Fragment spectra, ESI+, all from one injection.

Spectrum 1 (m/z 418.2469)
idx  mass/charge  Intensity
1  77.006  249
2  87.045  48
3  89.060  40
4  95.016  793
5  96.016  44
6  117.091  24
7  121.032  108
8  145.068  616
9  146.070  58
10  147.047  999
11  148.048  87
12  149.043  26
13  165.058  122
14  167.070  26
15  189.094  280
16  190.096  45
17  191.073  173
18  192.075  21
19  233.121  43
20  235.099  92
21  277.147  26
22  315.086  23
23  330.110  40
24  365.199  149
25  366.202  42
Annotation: Unknown. Eluted at 137 s.

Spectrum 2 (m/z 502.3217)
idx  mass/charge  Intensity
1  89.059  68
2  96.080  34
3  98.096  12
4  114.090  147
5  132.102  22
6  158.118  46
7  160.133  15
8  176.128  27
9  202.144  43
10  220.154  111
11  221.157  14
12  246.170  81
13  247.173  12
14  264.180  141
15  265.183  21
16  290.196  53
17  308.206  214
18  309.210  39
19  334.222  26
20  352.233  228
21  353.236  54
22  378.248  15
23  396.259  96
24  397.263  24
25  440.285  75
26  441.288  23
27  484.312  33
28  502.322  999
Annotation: Likely formula C22H47NO11 ([M+H]+, ion C22H48NO11+). Likely class: Benzene and substituted derivatives. (p = 0.95). Eluted at 106 s.
Candidates for C22H47NO11 [M+H]+, with the chance of each: OCCOCCOCCOCCN(CCOCCOCCO)CCOCCOCCOCCO (in silico), p=0.16; OCCOCCOCCOCCOCCNCCOCCOCCOCCOCCOCCO, p=0.04; something else, p=0.80
Peak assignments: 502.322 precursor; 484.312 C22H46NO10+ loss of H2O; 440.285 C20H42NO9+ loss of C2H6O2; 396.259 C18H38NO8+; 352.233 C16H34NO7+; 308.206 C14H30NO6+; 264.180 C12H26NO5+; 246.170 C12H24NO4+; 220.154 C10H22NO4+; 202.144 C10H20NO3+; 176.128 C8H18NO3+; 160.133 C8H18NO2+; 158.118 C8H16NO2+; 132.102 C6H14NO2+; 89.059 C4H9O2+

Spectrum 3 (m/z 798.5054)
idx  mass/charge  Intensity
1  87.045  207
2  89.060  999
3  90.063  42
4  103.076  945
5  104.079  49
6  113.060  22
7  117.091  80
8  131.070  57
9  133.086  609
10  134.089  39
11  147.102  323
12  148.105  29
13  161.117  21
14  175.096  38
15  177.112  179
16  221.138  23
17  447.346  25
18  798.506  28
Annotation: Likely formula C35H72O18 ([M+NH4]+, ion C35H76NO18+). Likely class: Organooxygen compounds. (p = 0.93). Eluted at 177 s.
Candidates for C35H72O18 [M+NH4]+, with the chance of each: COCCOCCOCCOCCOCCOCCOCCOCCOCCOCCOCCOCCOCCOCCOCCOCCOCCO, p=0.45; COCCOCCOCCOCCOCC(COCCOCCOCCOCCOC)(COCCOCCOCCOCCOC)COCC(O)CO, p=0.04; something else, p=0.51
Peak assignments: 798.506 precursor; 177.112 C8H17O4+; 147.102 C7H15O3+; 131.070 C6H11O3+; 117.091 C6H13O2+; 103.076 C5H11O2+; 89.060 C4H9O2+; 87.045 C4H7O2+

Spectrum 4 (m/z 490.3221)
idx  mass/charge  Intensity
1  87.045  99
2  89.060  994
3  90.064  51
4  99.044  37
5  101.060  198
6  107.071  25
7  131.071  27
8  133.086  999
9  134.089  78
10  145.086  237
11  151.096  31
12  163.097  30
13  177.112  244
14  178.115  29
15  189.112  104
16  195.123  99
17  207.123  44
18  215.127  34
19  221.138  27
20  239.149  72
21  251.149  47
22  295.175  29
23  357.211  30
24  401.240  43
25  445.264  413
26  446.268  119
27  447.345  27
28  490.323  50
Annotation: Ion formula C21H48NO11+; adduct and structure open. (p = 0.94). Eluted at 124 s.
Peak assignments: 490.323 precursor; 445.264 C19H41O11+ loss of C2H7N; 401.240 C17H37O10+ loss of C4H11NO; 251.149 C11H23O6+; 239.149 C10H23O6+; 207.123 C9H19O5+; 195.123 C8H19O5+; 189.112 C9H17O4+; 177.112 C8H17O4+; 145.086 C7H13O3+; 101.060 C5H9O2+; 89.060 C4H9O2+; 87.045 C4H7O2+

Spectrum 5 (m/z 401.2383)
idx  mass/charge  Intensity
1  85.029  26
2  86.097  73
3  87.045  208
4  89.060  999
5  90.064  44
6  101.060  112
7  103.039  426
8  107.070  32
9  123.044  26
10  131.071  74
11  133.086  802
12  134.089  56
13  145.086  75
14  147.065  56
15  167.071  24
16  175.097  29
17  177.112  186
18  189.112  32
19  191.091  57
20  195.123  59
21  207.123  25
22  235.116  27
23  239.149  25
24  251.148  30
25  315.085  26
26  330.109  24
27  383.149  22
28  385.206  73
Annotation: Ion formula C17H37O10+; adduct and structure open. (p = 0.97). Eluted at 120 s.
Peak assignments: 385.206 C16H33O10+ loss of CH4; 195.123 C8H19O5+; 191.091 C8H15O5+; 177.112 C8H17O4+; 147.065 C6H11O4+; 145.086 C7H13O3+; 131.071 C6H11O3+; 103.039 C4H7O3+; 101.060 C5H9O2+; 89.060 C4H9O2+; 87.045 C4H7O2+

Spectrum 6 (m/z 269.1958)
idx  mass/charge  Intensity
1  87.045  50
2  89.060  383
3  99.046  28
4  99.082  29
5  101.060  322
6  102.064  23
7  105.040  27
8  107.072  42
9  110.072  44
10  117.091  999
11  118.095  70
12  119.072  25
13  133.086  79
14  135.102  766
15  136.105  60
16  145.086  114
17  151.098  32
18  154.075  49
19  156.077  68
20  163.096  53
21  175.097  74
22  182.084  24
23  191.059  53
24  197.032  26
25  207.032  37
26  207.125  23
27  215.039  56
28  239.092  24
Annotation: Ion formula C12H29O6+; adduct and structure open. (p = 0.98). Eluted at 42 s.
Peak assignments: 145.086 C7H13O3+; 135.102 C6H15O3+; 117.091 C6H13O2+; 101.060 C5H9O2+; 89.060 C4H9O2+; 87.045 C4H7O2+

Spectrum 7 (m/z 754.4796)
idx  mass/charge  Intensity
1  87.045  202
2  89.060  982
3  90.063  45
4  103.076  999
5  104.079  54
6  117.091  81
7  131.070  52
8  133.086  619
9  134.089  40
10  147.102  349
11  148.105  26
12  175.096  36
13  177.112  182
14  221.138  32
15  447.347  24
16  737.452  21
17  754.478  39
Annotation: Likely formula C33H68O17 ([M+NH4]+, ion C33H72NO17+). Likely class: Organooxygen compounds. (p = 0.94). Eluted at 175 s.
Candidates for C33H68O17 [M+NH4]+, with the chance of each: COCCOCCOCCOCCOCCOCCOCCOCCOCCOCCOCCOCCOCCOCCOCCOCCO, p=0.48; something else, p=0.52
Peak assignments: 754.478 precursor; 177.112 C8H17O4+; 147.102 C7H15O3+; 131.070 C6H11O3+; 117.091 C6H13O2+; 103.076 C5H11O2+; 89.060 C4H9O2+; 87.045 C4H7O2+

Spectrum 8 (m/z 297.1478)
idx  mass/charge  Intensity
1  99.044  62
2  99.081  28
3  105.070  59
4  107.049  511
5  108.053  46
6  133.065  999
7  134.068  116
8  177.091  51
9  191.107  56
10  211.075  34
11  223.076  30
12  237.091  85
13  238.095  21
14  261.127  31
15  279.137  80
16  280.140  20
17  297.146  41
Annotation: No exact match. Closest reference: Enterolactone, O=C1OCC(Cc2cccc(O)c2)C1Cc1cccc(O)c1 ([M+H-H2O]+ 281.1172), shifted by +16.0313 (+CH4). 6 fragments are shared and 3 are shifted. That gives C19H21O3+. The formula is firmer than the structure. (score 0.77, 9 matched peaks). Eluted at 174 s.
Peak assignments: 297.146 precursor; 279.137 C19H19O2+ loss of H2O; 261.127 C19H17O+ loss of 2 H2O; 133.065 C9H9O+; 107.049 C7H7O+; 105.070 C8H9+

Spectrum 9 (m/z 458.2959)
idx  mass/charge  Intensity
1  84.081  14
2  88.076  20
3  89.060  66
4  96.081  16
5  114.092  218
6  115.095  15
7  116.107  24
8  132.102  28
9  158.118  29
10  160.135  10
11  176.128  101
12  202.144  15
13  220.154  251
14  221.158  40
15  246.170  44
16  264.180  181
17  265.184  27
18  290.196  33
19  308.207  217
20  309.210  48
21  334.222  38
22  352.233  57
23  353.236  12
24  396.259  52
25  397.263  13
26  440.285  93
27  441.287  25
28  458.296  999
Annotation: Tentative composition C20H44NO10+. (p = 0.76). Eluted at 95 s.
Peak assignments: 458.296 precursor; 440.285 C20H42NO9+ loss of H2O; 396.259 C18H38NO8+ loss of C2H6O2; 352.233 C16H34NO7+; 308.207 C14H30NO6+; 264.180 C12H26NO5+; 246.170 C12H24NO4+; 220.154 C10H22NO4+; 202.144 C10H20NO3+; 176.128 C8H18NO3+; 158.118 C8H16NO2+; 132.102 C6H14NO2+; 116.107 C6H14NO+; 114.092 C6H12NO+; 96.081 C6H10N+; 89.060 C4H9O2+; 88.076 C4H10NO+; 84.081 C5H10N+

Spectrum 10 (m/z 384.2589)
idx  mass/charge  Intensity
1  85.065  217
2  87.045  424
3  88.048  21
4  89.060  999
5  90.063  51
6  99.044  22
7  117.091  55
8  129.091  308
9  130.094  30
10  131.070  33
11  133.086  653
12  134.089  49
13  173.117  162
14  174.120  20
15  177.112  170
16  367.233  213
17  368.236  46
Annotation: Likely formula C17H34O8 ([M+NH4]+, ion C17H38NO8+). (p = 0.96). Eluted at 161 s.
Candidates for C17H34O8 [M+NH4]+, with the chance of each: C=CCOCCOCCOCCOCCOCCOCCOCCO, p=0.25; 1,4,7,10,13,16,19,22-octaoxacyclopentacosane, C1COCCOCCOCCOCCOCCOCCOCCOC1, p=0.05; something else, p=0.70
Peak assignments: 367.233 C17H35O8+ loss of NH3; 177.112 C8H17O4+; 173.117 C9H17O3+; 129.091 C7H13O2+; 117.091 C6H13O2+; 89.060 C4H9O2+; 87.045 C4H7O2+; 85.065 C5H9O+

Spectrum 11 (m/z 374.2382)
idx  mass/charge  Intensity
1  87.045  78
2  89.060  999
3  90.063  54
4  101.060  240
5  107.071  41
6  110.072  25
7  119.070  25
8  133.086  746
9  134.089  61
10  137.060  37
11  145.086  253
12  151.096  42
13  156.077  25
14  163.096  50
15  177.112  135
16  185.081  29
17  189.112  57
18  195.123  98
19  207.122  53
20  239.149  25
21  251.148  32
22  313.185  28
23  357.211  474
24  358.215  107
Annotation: Likely formula C15H32O9 ([M+NH4]+, ion C15H36NO9+). Likely class: Glycerolipids. (p = 0.96). Eluted at 107 s.
Candidates for C15H32O9 [M+NH4]+, with the chance of each: 1,3-bis[2-[2-(2-hydroxyethoxy)ethoxy]ethoxy]propan-2-ol, OCCOCCOCCOCC(O)COCCOCCOCCO, p=0.32; OCCOCCOCC(COCCOCCO)OCCOCCO, p=0.07; OCCOCCOCCOCCOCCOCCOCC(O)CO, p=0.04; something else, p=0.57
Peak assignments: 357.211 C15H33O9+ loss of NH3; 195.123 C8H19O5+; 189.112 C9H17O4+; 177.112 C8H17O4+; 163.096 C7H15O4+; 151.096 C6H15O4+; 145.086 C7H13O3+; 107.071 C4H11O3+; 101.060 C5H9O2+; 89.060 C4H9O2+; 87.045 C4H7O2+

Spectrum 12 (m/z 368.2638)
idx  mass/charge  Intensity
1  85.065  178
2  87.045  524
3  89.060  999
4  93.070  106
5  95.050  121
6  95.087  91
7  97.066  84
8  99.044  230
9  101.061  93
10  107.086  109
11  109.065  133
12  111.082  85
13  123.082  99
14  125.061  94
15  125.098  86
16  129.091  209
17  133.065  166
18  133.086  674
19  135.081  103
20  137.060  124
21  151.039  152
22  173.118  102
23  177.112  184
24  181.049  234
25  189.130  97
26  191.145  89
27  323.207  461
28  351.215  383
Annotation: Ion formula C17H38NO7+; adduct and structure open. This ion alone may not settle the call. (p = 0.91). Eluted at 155 s.
Peak assignments: 323.207 C15H31O7+ loss of C2H7N; 177.112 C8H17O4+; 173.118 C9H17O3+; 151.039 C8H7O3+; 137.060 C8H9O2+; 135.081 C9H11O+; 133.065 C9H9O+; 129.091 C7H13O2+; 109.065 C7H9O+; 107.086 C8H11+; 99.044 C5H7O2+; 95.087 C7H11+; 95.050 C6H7O+; 93.070 C7H9+; 89.060 C4H9O2+; 87.045 C4H7O2+; 85.065 C5H9O+

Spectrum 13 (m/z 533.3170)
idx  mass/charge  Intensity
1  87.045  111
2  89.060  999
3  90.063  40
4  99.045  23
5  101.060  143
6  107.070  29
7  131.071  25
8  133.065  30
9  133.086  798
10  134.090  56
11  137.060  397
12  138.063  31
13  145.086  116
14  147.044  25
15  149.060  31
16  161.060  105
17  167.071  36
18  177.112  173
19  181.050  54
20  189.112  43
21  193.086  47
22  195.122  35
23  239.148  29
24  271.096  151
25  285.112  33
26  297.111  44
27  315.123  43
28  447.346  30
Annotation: Likely formula C23H48O13 ([M+H]+, ion C23H49O13+). (p = 0.94). Eluted at 136 s.
Peak assignments: 271.096 C16H15O4+; 193.086 C11H13O3+; 189.112 C9H17O4+; 181.050 C9H9O4+; 177.112 C8H17O4+; 161.060 C10H9O2+; 145.086 C7H13O3+; 137.060 C8H9O2+; 101.060 C5H9O2+; 89.060 C4H9O2+; 87.045 C4H7O2+

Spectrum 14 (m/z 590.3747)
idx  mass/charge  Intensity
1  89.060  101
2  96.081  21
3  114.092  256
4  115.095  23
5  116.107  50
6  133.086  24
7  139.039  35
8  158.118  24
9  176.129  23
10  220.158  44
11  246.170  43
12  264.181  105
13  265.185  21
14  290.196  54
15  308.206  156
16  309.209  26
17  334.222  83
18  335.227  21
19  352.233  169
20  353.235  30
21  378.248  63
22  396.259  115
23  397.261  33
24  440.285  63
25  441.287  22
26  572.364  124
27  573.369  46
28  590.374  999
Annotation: Likely formula C26H55NO13 ([M+H]+, ion C26H56NO13+). (p = 0.94). Eluted at 125 s.
Peak assignments: 590.374 precursor; 572.364 C26H54NO12+ loss of H2O; 440.285 C20H42NO9+; 396.259 C18H38NO8+; 352.233 C16H34NO7+; 308.206 C14H30NO6+; 290.196 C14H28NO5+; 264.181 C12H26NO5+; 246.170 C12H24NO4+; 176.129 C8H18NO3+; 158.118 C8H16NO2+; 139.039 C7H7O3+; 116.107 C6H14NO+; 114.092 C6H12NO+; 96.081 C6H10N+; 89.060 C4H9O2+

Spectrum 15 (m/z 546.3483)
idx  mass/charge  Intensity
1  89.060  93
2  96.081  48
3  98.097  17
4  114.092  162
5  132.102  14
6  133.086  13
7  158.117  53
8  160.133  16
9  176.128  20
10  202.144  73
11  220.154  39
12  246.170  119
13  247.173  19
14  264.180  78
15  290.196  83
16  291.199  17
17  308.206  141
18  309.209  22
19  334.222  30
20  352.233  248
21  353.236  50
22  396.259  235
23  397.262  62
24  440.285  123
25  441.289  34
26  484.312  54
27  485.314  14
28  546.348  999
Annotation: Likely formula C24H51NO12 ([M+H]+, ion C24H52NO12+). (p = 0.91). Eluted at 113 s.
Candidates for C24H51NO12 [M+H]+, with the chance of each: OCCOCCOCCOCCN(CCOCCOCCOCCO)CCOCCOCCOCCO, p=0.10; something else, p=0.90
Peak assignments: 546.348 precursor; 484.312 C22H46NO10+ loss of C2H6O2; 440.285 C20H42NO9+; 396.259 C18H38NO8+; 352.233 C16H34NO7+; 308.206 C14H30NO6+; 290.196 C14H28NO5+; 264.180 C12H26NO5+; 246.170 C12H24NO4+; 220.154 C10H22NO4+; 202.144 C10H20NO3+; 176.128 C8H18NO3+; 160.133 C8H18NO2+; 158.117 C8H16NO2+; 132.102 C6H14NO2+; 114.092 C6H12NO+; 98.097 C6H12N+; 96.081 C6H10N+; 89.060 C4H9O2+

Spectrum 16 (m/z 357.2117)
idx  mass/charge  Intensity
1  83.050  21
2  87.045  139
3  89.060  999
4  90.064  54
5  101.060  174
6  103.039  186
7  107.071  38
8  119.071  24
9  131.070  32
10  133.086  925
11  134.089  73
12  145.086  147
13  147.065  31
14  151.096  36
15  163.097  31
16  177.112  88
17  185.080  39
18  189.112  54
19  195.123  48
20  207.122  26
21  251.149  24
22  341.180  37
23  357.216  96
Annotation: Ion formula C15H33O9+; adduct and structure open. Likely class: Glycerolipids. (p = 1.00) Co-elutes with scan 11, which gives this ion as a fragment: possibly formed in the source. Eluted at 109 s.
Peak assignments: 357.216 precursor; 195.123 C8H19O5+; 189.112 C9H17O4+; 177.112 C8H17O4+; 145.086 C7H13O3+; 103.039 C4H7O3+; 101.060 C5H9O2+; 89.060 C4H9O2+; 87.045 C4H7O2+

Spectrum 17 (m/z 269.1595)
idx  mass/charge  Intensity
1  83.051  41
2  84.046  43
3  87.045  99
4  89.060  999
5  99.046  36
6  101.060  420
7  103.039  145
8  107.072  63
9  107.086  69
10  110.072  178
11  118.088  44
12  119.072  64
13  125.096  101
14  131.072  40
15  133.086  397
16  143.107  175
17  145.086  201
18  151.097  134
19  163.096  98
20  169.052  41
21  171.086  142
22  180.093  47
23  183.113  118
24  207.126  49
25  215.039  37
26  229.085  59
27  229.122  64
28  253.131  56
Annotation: Likely formula C11H24O7 ([M+H]+, ion C11H25O7+). (p = 0.97). Eluted at 57 s.
Peak assignments: 163.096 C7H15O4+; 151.097 C6H15O4+; 145.086 C7H13O3+; 143.107 C8H15O2+; 125.096 C8H13O+; 107.086 C8H11+; 103.039 C4H7O3+; 101.060 C5H9O2+; 89.060 C4H9O2+; 87.045 C4H7O2+

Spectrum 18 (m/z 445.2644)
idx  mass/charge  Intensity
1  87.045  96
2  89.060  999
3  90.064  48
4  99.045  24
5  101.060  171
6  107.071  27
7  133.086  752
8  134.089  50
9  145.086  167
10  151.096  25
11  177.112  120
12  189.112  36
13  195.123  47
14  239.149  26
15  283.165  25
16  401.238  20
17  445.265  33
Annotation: Likely formula C19H40O11 ([M+H]+, ion C19H41O11+). Likely class: Glycerolipids. (p = 0.98). Eluted at 123 s.
Peak assignments: 445.265 precursor; 195.123 C8H19O5+; 177.112 C8H17O4+; 145.086 C7H13O3+; 101.060 C5H9O2+; 89.060 C4H9O2+; 87.045 C4H7O2+

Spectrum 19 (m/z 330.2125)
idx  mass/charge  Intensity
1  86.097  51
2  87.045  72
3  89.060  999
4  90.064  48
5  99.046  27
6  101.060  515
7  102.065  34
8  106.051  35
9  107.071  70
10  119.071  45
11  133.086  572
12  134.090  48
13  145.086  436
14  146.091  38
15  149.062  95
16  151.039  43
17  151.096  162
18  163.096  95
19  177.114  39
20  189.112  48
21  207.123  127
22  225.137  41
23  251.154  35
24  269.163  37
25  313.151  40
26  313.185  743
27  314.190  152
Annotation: Likely formula C13H28O8 ([M+NH4]+, ion C13H32NO8+). Likely class: Glycerolipids. (p = 0.99). Eluted at 81 s.
Candidates for C13H28O8 [M+NH4]+, with the chance of each: OCCOCCOCCOCC(O)COCCOCCO (in silico), p=0.07; OCCOCCOCCOCCOCC(O)COCCO (in silico), p=0.04; pentaerythritol ethoxylate (3/4 EO/OH), OCCOCC(COCCO)(COCCO)COCCO, p=0.03; something else, p=0.86
Peak assignments: 313.185 C13H29O8+ loss of NH3; 163.096 C7H15O4+; 151.096 C6H15O4+; 151.039 C8H7O3+; 145.086 C7H13O3+; 119.071 C5H11O3+; 107.071 C4H11O3+; 101.060 C5H9O2+; 89.060 C4H9O2+; 87.045 C4H7O2+

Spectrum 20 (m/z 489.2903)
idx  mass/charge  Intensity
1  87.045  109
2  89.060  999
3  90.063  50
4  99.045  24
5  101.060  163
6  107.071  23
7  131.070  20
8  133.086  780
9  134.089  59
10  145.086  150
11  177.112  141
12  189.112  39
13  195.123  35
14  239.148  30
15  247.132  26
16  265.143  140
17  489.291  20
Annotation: Ion formula C21H45O12+; adduct and structure open. (p = 0.97). Eluted at 130 s.
Peak assignments: 489.291 precursor; 265.143 C15H21O4+; 177.112 C8H17O4+; 145.086 C7H13O3+; 101.060 C5H9O2+; 89.060 C4H9O2+; 87.045 C4H7O2+

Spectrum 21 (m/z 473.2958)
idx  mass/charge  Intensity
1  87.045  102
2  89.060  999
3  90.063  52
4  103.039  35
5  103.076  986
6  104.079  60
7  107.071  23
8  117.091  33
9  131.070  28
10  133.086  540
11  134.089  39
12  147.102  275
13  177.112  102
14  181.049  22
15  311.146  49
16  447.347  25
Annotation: Ion formula C21H45O11+; adduct and structure open. Likely class: Organooxygen compounds. (p = 1.00). Eluted at 152 s.
Peak assignments: 177.112 C8H17O4+; 147.102 C7H15O3+; 103.076 C5H11O2+; 89.060 C4H9O2+; 87.045 C4H7O2+

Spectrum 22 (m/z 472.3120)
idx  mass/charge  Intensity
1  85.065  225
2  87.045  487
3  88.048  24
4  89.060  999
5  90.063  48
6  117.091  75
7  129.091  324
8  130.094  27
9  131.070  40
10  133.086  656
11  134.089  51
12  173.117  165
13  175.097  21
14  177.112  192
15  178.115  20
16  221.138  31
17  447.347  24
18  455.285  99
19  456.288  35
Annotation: Likely formula C21H42O10 ([M+NH4]+, ion C21H46NO10+). Likely class: Organooxygen compounds. (p = 0.97). Eluted at 172 s.
Candidates for C21H42O10 [M+NH4]+, with the chance of each: C=CCOCCOCCOCCOCCOCCOCCOCCOCCOCCO, p=0.46; something else, p=0.54
Peak assignments: 455.285 C21H43O10+ loss of NH3; 177.112 C8H17O4+; 173.117 C9H17O3+; 131.070 C6H11O3+; 129.091 C7H13O2+; 117.091 C6H13O2+; 89.060 C4H9O2+; 87.045 C4H7O2+; 85.065 C5H9O+

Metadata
Listed for the study as a whole: Homo sapiens, environmental samples
Mass spectrometer: Orbitrap (Q-Exactive)
Study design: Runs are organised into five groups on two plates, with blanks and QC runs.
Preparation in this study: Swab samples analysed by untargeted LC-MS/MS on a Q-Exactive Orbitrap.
Material: swab
